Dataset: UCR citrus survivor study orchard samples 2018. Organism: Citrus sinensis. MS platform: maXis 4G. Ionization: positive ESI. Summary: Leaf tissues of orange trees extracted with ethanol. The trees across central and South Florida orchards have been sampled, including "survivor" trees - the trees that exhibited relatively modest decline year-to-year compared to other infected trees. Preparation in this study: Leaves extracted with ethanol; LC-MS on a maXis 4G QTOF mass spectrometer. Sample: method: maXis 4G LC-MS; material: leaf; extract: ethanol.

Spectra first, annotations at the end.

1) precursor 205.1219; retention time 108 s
159.1170;100 "C12H15+ (CH2O2 lost)", 205.1217;92 "C13H17O2+ precursor", 145.0638;36 "C10H9O+ (C3H8O lost)", 105.0693;34 "C8H9+ (C5H8O2 lost)", 119.0853;32 "C9H11+ (C4H6O2 lost)", 144.0928;31 "C11H12+•", 187.1116;29 "C13H15O+ (H2O lost)", 145.1011;27 "C11H13+ (C2H4O2 lost)", 117.0694;24 "C9H9+ (C4H8O2 lost)", 149.0591;23 "C9H9O2+ (C4H8 lost)"
2) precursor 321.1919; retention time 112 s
177.0540;100 "C10H9O3+ (C6H16N4 lost)", 321.1926;91 "C16H25N4O3+ precursor", 145.0275;30 "C9H5O2+ (C7H20N4O lost)", 248.1279;8 "C14H18NO3+ (C2H7N3 lost)", 128.1184;8 "C6H14N3+ (C10H11NO3 lost)", 178.0584;7, 149.0585;5 "C9H9O2+ (C7H16N4O lost)", 117.0322;5 "C8H5O+", 304.1646;5 "C16H22N3O3+ (NH3 lost)", 247.1443;4 "C14H19N2O2+ (C2H6N2O lost)"
3) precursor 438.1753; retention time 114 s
438.1738;100 "C21H28NO9+ precursor", 276.1234;46 "C15H18NO4+ (C6H10O5 lost)", 258.1115;44 "C15H16NO3+ (C6H12O6 lost)", 216.0999;33 "C13H14NO2+", 188.0689;26 "C11H10NO2+", 436.2197;13, 230.1143;12, 218.0808;11 "C12H12NO3+", 153.1272;11 "C10H17O+", 127.0398;11
4) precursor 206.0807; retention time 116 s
120.0798;100 "C8H10N+ (C3H2O3 lost)", 175.0381;63 "C10H7O3+ (CH5N lost)", 147.0434;39 "C9H7O2+ (C2H5NO lost)", 119.0486;33 "C8H7O+ (C3H5NO2 lost)", 206.0815;28 "C11H12NO3+ precursor", 91.0530;26 "C7H7+ (C4H5NO3 lost)", 188.0707;18 "C11H10NO2+ (H2O lost)", 146.0586;14 "C9H8NO+ (C2H4O2 lost)", 103.0539;10 "C8H7+ (C3H5NO3 lost)", 179.0701;8 "C10H11O3+ (HCN lost)"
5) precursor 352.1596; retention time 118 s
145.0486;100 "C6H9O4+", 127.0386;44 "C6H7O3+", 231.0469;35, 249.0618;35, 105.0174;34 "C3H5O4+", 85.0285;26 "C4H5O2+", 191.1460;20, 207.0677;20, 177.0963;20, 195.0997;18 "C11H15O3+ (C3H11NO6 lost)"
6) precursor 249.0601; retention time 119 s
127.0384;100 "C6H7O3+ (C3H6O5 lost)", 85.0283;76 "C4H5O2+ (C5H8O6 lost)", 87.0069;48 "C3H3O3+ (C6H10O5 lost)", 105.0182;48 "C3H5O4+ (C6H8O4 lost)", 97.0281;30 "C5H5O2+ (C4H8O6 lost)", 109.0286;27 "C6H5O2+ (C3H8O6 lost)", 147.0439;23, 231.0510;18, 145.0474;14, 159.0312;12
7) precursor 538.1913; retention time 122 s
538.1917;100 "C25H32NO12+ precursor", 207.0646;77 "C11H11O4+", 281.0799;31 "C17H13O4+", 152.0697;30 "C8H10NO2+", 175.0393;26, 170.0806;15 "C8H12NO3+", 150.0900;12 "C9H12NO+", 518.2003;10, 147.0423;10, 177.0536;9 "C10H9O3+"
8) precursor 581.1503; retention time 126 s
581.1501;100 "C26H29O15+ precursor", 329.0644;61 "C17H13O7+", 449.1070;29 "C21H21O11+ (C5H8O4 lost)", 299.0538;21 "C16H11O6+", 431.0967;17 "C21H19O10+ (C5H10O5 lost)", 413.0859;17 "C21H17O9+ (C5H12O6 lost)", 353.0668;12, 330.0680;11, 300.0594;9, 313.0669;7
9) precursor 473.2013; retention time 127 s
207.1383;100 "C13H19O2+", 225.1476;99 "C13H21O3+", 123.1157;38 "C9H15+", 471.1858;35, 177.0549;33 "C10H9O3+", 222.1120;32, 473.1985;28 "C22H33O11+ precursor", 85.0270;28, 207.0647;27 "C11H11O4+", 229.0862;24 "C14H13O3+"
10) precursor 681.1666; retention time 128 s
681.1672;100 "C30H33O18+ precursor", 337.0703;76 "C19H13O6+", 663.1578;74, 325.0705;72 "C18H13O6+", 457.1150;68 "C16H25O15+", 561.1205;62 "C26H25O14+ (C4H8O4 lost)", 361.0930;48, 379.0786;45 "C21H15O7+", 664.1567;40 "C30H32O17+•", 349.0706;37 "C20H13O6+"
11) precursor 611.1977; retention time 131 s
303.0865;100 "C16H15O6+", 153.0180;28 "C7H5O4+", 85.0274;24 "C4H5O2+", 304.0907;21, 177.0538;17 "C10H9O3+", 129.0538;11 "C6H9O3+", 287.0563;11, 147.0636;11, 465.1416;9, 195.0283;6 "C9H7O5+"
12) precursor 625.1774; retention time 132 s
463.1242;100 "C22H23O11+ (C6H10O5 lost)", 343.0808;79 "C18H15O7+", 622.0280;53, 313.0700;47 "C17H13O6+", 367.0851;46 "C13H19O12+", 625.1794;35 "C28H33O16+ precursor", 445.1075;34, 427.1006;33 "C22H19O9+ (C6H14O7 lost)", 207.0650;26 "C11H11O4+", 397.0933;24

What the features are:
1 (205.1219): Ion formula C13H17O2+; adduct and structure open. Confidence 1.00.
2 (321.1919): Level 3: related to the [M+H]+ ion of Feruloyl agmatine, COc1cc(C=CC(=O)NCCCCN=C(N)N)ccc1O, with +CH2 (+14.0157 Da). 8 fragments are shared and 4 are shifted. So [M+H]+ of C16H24N4O3. Most simply one more CH2 (methylated form or homolog), position undetermined. The formula is firmer than the structure.
3 (438.1753): Ion C21H28NO9+, likely [M+H]+ of C21H27NO9; structure open.
4 (206.0807): Ion formula C11H12NO3+; adduct and structure open. May be an in-source fragment.
5 (352.1596): Ion C14H26NO9+, likely [M+NH4]+ of C14H22O9; structure open.
Structure candidates for C14H22O9 [M+NH4]+, most likely first: 8% CC(C)=CCOC1OC(COC(=O)CC(=O)O)C(O)C(O)C1O (in silico); 3% C=CC(C)(C)OC1OC(COC(=O)CC(=O)O)C(O)C(O)C1O (in silico); 89% none of these
6 (249.0601): Ion formula C9H13O8+; adduct and structure open. May be an in-source fragment.
7 (538.1913): Ion C25H32NO12+, likely [M+H]+ of C25H31NO12; structure open.
Structure candidates for C25H31NO12 [M+H]+, most likely first: 18% COc1cc(C=CC(=O)OCC2OC(OCc3cnc(C)c(O)c3CO)C(O)C(O)C2O)cc(OC)c1O (in silico); 82% none of these
8 (581.1503): Formula C26H28O15, ion [M+H]+. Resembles 2''-O-beta-D-Xylopyranosylorientin (O=c1cc(-c2ccc(O)c(O)c2)oc2c(C3OC(CO)C(O)C(O)C3OC3OCC(O)C(O)C3O)c(O)cc(O)c12) but not peak for peak; possibly an isomer. (Phenylpropanoids and polyketides / Flavonoids)
9 (473.2013): Ion C22H33O11+, likely [M+H]+ of C22H32O11; structure open. Confidence 0.91.
10 (681.1666): Ion formula C30H33O18+; adduct and structure open. Confidence 0.99.
Structure candidates for C30H32O18 [M+H]+, most likely first: 14% O=C(O)CC(=O)OC1C(CO)OC(c2c(O)c(C3OC(CO)C(O)C(O)C3O)c3oc(-c4ccc(O)cc4)cc(=O)c3c2O)C(O)C1O; 3% O=C(O)CC(=O)OCC1OC(c2c(O)c(C3OC(CO)C(O)C(O)C3O)c(O)c3c(=O)c(-c4ccc(O)cc4)coc23)C(O)C(O)C1O (in silico); 83% none of these
11 (611.1977): Level 2: Neohesperidin | C28H34O15 | [M+H]+ | COc1ccc(C2CC(=O)c3c(O)cc(OC4OC(CO)C(O)C(O)C4OC4OC(C)C(O)C(O)C4O)cc3O2)cc1O The isomer 7-[(2-O-alpha-L-Rhamnopyranosyl-beta-D-glucopyranosyl)oxy]-4',5-dihydroxy-3'-methoxyflavanone (COc1cc(C2CC(=O)c3c(O)cc(OC4OC(CO)C(O)C(O)C4OC4OC(C)C(O)C(O)C4O)cc3O2)ccc1O) fits about as well. Class: Phenylpropanoids and polyketides / Flavonoids.
12 (625.1774): Ion formula C28H33O16+; adduct and structure open. Likely class: Flavonoids. Confidence 1.00.
